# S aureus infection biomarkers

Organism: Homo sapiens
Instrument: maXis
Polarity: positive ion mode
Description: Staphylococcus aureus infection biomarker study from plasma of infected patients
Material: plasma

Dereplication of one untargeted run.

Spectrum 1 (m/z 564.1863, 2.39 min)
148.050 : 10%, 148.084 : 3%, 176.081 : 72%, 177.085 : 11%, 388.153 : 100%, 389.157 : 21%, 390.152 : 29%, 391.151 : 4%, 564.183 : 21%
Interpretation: C25H31ClN5O8+; most likely C25H30ClN5O8 as [M+H]+. No structure assigned. Likely class: Diazinanes. Confidence 0.98.
Candidates for C25H30ClN5O8 [M+H]+, with the chance of each: O=C(O)C1OC(Oc2ccc(N3CCN(CCCn4nc5ccccn5c4=O)CC3)cc2Cl)C(O)C(O)C1O (in silico), p=0.21; not listed, p=0.79
Fragment ions: 148.050: C7H6N3O+; 564.183: C25H31ClN5O8+ (precursor)

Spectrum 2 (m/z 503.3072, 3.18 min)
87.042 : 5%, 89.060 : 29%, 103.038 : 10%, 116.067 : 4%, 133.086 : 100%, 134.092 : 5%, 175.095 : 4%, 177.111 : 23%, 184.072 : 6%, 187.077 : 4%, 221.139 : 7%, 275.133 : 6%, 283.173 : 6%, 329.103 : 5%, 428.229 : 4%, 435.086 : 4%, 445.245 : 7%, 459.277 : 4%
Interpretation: [M+H]+ of C22H46O12. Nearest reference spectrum undecaethylene glycol, OCCOCCOCCOCCOCCOCCOCCOCCOCCOCCOCCO; the fit is partial, so an isomer is as likely.
Fragment ions: 87.042: C4H7O2+; 89.060: C4H9O2+; 133.086: C6H13O3+; 175.095: C8H15O4+; 177.111: C8H17O4+; 221.139: C10H21O5+; 283.173: C12H27O7+

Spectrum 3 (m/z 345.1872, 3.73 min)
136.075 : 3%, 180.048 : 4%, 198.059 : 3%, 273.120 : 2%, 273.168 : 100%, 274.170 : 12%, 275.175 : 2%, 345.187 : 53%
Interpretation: No annotation.

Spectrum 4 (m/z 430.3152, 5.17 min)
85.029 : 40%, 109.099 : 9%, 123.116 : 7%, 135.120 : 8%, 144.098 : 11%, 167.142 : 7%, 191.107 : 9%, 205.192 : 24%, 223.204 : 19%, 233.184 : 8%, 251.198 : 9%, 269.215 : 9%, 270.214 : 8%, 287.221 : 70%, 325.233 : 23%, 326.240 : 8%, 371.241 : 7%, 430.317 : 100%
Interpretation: Ion formula C23H44NO6+; adduct and structure open. Confidence 0.99.
Fragment ions: 85.029: C4H5O2+; 109.099: C8H13+; 123.116: C9H15+; 167.142: C11H19O+; 191.107: C12H15O2+; 205.192: C15H25+; 223.204: C15H27O+; 251.198: C16H27O2+ (C7H17NO4 lost); 287.221: C16H31O4+ (C7H13NO2 lost); 325.233: C19H33O4+ (C4H11NO2 lost); 371.241: C20H35O6+ (C3H9N lost); 430.317: C23H44NO6+ (precursor)

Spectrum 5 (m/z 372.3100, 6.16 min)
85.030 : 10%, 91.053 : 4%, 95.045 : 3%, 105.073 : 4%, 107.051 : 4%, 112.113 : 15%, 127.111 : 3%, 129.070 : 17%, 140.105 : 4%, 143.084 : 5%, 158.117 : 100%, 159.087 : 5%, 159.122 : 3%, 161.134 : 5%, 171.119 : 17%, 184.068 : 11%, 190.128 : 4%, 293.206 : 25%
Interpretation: Ion formula C21H42NO4+; adduct and structure open. Confidence 0.95.
Fragment ions: 112.113: C7H14N+; 129.070: C10H9+; 140.105: C8H14NO+; 143.084: C11H11+; 158.117: C8H16NO2+; 161.134: C12H17+

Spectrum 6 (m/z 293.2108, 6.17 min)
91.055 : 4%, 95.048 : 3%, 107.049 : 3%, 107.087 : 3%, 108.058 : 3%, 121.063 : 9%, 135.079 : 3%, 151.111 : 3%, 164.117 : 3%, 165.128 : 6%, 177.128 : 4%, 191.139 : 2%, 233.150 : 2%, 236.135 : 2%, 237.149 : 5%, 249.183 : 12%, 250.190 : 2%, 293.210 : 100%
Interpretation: Ion formula probably C18H29O3+. Confidence 0.81.
Fragment ions: 91.055: C7H7+; 95.048: C6H7O+ (C12H22O2 lost); 107.049: C7H7O+ (C11H22O2 lost); 121.063: C8H9O+ (C10H20O2 lost); 135.079: C9H11O+ (C9H18O2 lost); 151.111: C10H15O+ (C8H14O2 lost); 165.128: C11H17O+ (C7H12O2 lost); 177.128: C12H17O+ (C6H12O2 lost); 233.150: C15H21O2+ (C3H8O lost); 237.149: C14H21O3+ (C4H8 lost); 249.183: C16H25O2+ (C2H4O lost); 293.210: C18H29O3+ (precursor)

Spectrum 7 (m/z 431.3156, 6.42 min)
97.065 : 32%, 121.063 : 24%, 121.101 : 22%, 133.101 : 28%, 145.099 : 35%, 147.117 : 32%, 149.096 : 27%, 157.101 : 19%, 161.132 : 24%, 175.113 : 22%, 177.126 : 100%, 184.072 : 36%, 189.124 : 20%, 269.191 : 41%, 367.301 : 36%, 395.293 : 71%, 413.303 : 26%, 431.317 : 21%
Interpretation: C27H42O4, [M+H]+: CC(CCCC(C)C1CCC2C3C(O)C=C4CC(=O)CCC4(C)C3CCC12C)C(=O)O or an isomer (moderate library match).
Fragment ions: 97.065: C6H9O+; 133.101: C10H13+; 145.099: C11H13+; 147.117: C11H15+; 149.096: C10H13O+; 157.101: C12H13+; 161.132: C12H17+; 177.126: C12H17O+; 269.191: C19H25O+ (C8H18O3 lost); 367.301: C26H39O+ (CH2O2 + H2O lost); 395.293: C27H39O2+ (2 H2O lost); 413.303: C27H41O3+ (H2O lost); 431.317: C27H43O4+ (precursor)

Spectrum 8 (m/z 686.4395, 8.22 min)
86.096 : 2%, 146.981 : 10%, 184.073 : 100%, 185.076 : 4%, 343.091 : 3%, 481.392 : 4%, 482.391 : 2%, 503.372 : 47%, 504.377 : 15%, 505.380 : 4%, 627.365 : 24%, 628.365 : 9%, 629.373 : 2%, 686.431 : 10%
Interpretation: Ion formula C34H66NNaO9P+; adduct and structure open. Likely class: Glycerophospholipids. Confidence 0.97.
Fragment ions: 146.981: C2H5NaO4P+; 627.365: C31H57NaO9P+ (C3H9N lost); 686.431: C34H66NNaO9P+ (precursor)

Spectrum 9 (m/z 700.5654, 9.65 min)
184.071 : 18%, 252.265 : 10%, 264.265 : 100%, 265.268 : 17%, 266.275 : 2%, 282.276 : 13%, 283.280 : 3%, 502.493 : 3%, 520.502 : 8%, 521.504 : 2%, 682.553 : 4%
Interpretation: [M+H]+ of C40H77NO8. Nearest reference: HexCer 18:1;O2/16:0; the fit is partial.
Fragment ions: 252.265: C17H34N+; 264.265: C18H34N+; 282.276: C18H36NO+

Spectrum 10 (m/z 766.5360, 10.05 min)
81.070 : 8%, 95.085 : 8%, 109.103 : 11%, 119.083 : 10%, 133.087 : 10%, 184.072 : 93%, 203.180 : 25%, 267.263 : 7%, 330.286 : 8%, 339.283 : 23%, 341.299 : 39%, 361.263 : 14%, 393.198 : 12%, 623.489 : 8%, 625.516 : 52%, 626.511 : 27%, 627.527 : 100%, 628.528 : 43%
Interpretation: Ion formula C43H77NO8P+; adduct and structure open. Confidence 0.98.
Fragment ions: 81.070: C6H9+; 95.085: C7H11+; 203.180: C15H23+; 625.516: C41H69O4+ (C2H8NO4P lost)
